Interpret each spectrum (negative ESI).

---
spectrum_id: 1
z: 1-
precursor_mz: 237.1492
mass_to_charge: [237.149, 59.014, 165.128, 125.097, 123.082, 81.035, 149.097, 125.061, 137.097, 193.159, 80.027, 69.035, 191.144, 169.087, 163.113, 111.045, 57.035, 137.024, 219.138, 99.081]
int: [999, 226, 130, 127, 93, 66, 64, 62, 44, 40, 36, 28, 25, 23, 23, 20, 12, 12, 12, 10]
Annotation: Composition C14H21O3-; not identified further.
Annotated peaks: 57.035: C3H5O-; 59.014: C2H3O2-; 69.035: C4H5O-; 80.027: C5H4O-•; 81.035: C5H5O-; 99.081: C6H11O-; 111.045: C6H7O2-; 123.082: C8H11O-; 125.061: C7H9O2-; 125.097: C8H13O-; 137.024: C7H5O3-; 137.097: C9H13O-; 149.097: C10H13O- loss of C4H8O2; 163.113: C11H15O- loss of C3H6O2; 165.128: C11H17O- loss of C3H4O2; 169.087: C9H13O3- loss of C5H8; 191.144: C13H19O- loss of CH2O2; 193.159: C13H21O- loss of CO2; 219.138: C14H19O2- loss of H2O; 237.149: C14H21O3- (precursor)

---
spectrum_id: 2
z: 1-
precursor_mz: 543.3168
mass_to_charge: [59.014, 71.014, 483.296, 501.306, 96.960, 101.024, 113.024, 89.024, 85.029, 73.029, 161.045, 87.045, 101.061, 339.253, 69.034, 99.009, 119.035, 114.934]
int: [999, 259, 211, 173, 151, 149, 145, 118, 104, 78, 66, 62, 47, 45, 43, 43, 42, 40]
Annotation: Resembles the [M+HCOO]- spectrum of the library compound (C=C1C(OC2OC(CO)C(O)C(O)C2O)CC2C(C)(C)C(O)CCC2(C)C1CCC(C)=CCO, m/z 529.3018); the precursor differs by +CH2. 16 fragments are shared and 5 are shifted. Formula C27H46O8, [M+HCOO]-. Probably one more CH2 (methylated form or homolog); the site is not known. The scaffold is a hypothesis.
Annotated peaks: 59.014: C2H3O2-; 69.034: C4H5O-; 71.014: C3H3O2-; 73.029: C3H5O2-; 85.029: C4H5O2-; 87.045: C4H7O2-; 89.024: C3H5O3-; 99.009: C4H3O3-; 101.024: C4H5O3-; 113.024: C5H5O3-; 119.035: C4H7O4-; 161.045: C6H9O5-; 483.296: C26H43O8- loss of C2H4O2

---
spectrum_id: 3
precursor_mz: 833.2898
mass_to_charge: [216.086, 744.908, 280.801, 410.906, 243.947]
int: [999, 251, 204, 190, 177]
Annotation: Not annotated.

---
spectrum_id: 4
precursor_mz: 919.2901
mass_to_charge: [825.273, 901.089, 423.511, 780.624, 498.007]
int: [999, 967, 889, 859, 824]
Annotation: Not annotated.

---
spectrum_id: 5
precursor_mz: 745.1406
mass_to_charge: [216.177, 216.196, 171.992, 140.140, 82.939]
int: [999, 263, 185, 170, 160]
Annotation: Not annotated.

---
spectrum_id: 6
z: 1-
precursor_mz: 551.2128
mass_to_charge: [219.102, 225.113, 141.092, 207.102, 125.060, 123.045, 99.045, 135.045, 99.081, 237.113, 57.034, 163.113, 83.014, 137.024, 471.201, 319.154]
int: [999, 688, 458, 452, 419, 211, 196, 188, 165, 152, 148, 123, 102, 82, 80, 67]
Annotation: Best ion formula, uncertain: C27H35O12-.
Annotated peaks: 57.034: C3H5O-; 83.014: C4H3O2-; 99.045: C5H7O2-; 99.081: C6H11O-; 123.045: C7H7O2-; 125.060: C7H9O2-; 135.045: C8H7O2-; 137.024: C7H5O3-; 141.092: C8H13O2-; 163.113: C11H15O-; 207.102: C12H15O3-; 219.102: C13H15O3-; 225.113: C12H17O4-; 237.113: C13H17O4-; 319.154: C18H23O5-; 471.201: C26H31O8- loss of CH4O4

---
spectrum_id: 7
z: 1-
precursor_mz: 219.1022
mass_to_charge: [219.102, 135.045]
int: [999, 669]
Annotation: Composition C13H15O3-; not identified further. Possibly an in-source product of scan 6.
Annotated peaks: 135.045: C8H7O2- loss of C5H8O; 219.102: C13H15O3- (precursor)

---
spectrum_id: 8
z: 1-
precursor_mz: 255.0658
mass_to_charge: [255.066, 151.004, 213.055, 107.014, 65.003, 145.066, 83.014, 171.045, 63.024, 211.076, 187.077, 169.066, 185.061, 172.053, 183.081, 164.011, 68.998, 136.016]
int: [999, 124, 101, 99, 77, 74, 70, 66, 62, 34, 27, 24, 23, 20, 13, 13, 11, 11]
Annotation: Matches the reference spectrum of Pinocembrin. Formula C15H12O4, ion [M-H]-, structure C1(c2ccccc2)CC(=O)c2c(O)cc(O)cc2O1. Isomers are not excluded. (Flavonoids).
Annotated peaks: 63.024: C5H3-; 65.003: C4HO-; 68.998: C3HO2-; 83.014: C4H3O2-; 169.066: C12H9O- loss of C3H2O3; 171.045: C11H7O2- loss of C4H4O2; 172.053: C11H8O2-•; 183.081: C13H11O- loss of C2O3; 185.061: C12H9O2- loss of C3H2O2; 211.076: C14H11O2- loss of CO2; 213.055: C13H9O3- loss of C2H2O; 255.066: C15H11O4- (precursor)

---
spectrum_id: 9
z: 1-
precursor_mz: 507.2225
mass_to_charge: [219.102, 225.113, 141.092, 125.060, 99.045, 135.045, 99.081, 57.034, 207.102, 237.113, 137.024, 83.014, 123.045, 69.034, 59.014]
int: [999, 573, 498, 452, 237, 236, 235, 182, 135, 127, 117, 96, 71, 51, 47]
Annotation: Best ion formula, uncertain: C26H35O10-.
Annotated peaks: 57.034: C3H5O-; 59.014: C2H3O2-; 69.034: C4H5O-; 83.014: C4H3O2-; 99.045: C5H7O2-; 99.081: C6H11O-; 123.045: C7H7O2-; 125.060: C7H9O2-; 135.045: C8H7O2-; 137.024: C7H5O3-; 141.092: C8H13O2-; 207.102: C12H15O3-; 219.102: C13H15O3-; 225.113: C12H17O4-; 237.113: C13H17O4-

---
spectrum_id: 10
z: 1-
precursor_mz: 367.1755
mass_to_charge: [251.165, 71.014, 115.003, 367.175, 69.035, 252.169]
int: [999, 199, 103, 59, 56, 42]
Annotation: Ion C19H27O7-, likely [M-H]- of C19H28O7; structure open.
Annotated peaks: 69.035: C4H5O-; 71.014: C3H3O2-; 115.003: C4H3O4-; 251.165: C15H23O3-; 367.175: C19H27O7- (precursor)

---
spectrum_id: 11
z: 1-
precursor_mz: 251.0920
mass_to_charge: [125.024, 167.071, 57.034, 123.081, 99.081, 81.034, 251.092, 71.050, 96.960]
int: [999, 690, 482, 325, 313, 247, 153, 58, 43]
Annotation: Ion C13H15O5-, likely [M-H]- of C13H16O5; structure open. Class: Organooxygen compounds.
Annotated peaks: 57.034: C3H5O-; 71.050: C4H7O-; 81.034: C5H5O-; 99.081: C6H11O-; 123.081: C8H11O-; 125.024: C6H5O3-; 167.071: C9H11O3- loss of C4H4O2; 251.092: C13H15O5- (precursor)

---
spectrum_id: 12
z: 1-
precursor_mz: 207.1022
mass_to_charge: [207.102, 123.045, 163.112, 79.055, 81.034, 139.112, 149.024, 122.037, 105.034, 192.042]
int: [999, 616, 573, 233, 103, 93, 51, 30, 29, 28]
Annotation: Composition C12H15O3-; not identified further. Possibly an in-source product of scan 6.
Annotated peaks: 79.055: C6H7-; 81.034: C5H5O-; 105.034: C7H5O-; 123.045: C7H7O2- loss of C5H8O; 149.024: C8H5O3- loss of C4H10; 163.112: C11H15O- loss of CO2; 207.102: C12H15O3- (precursor)
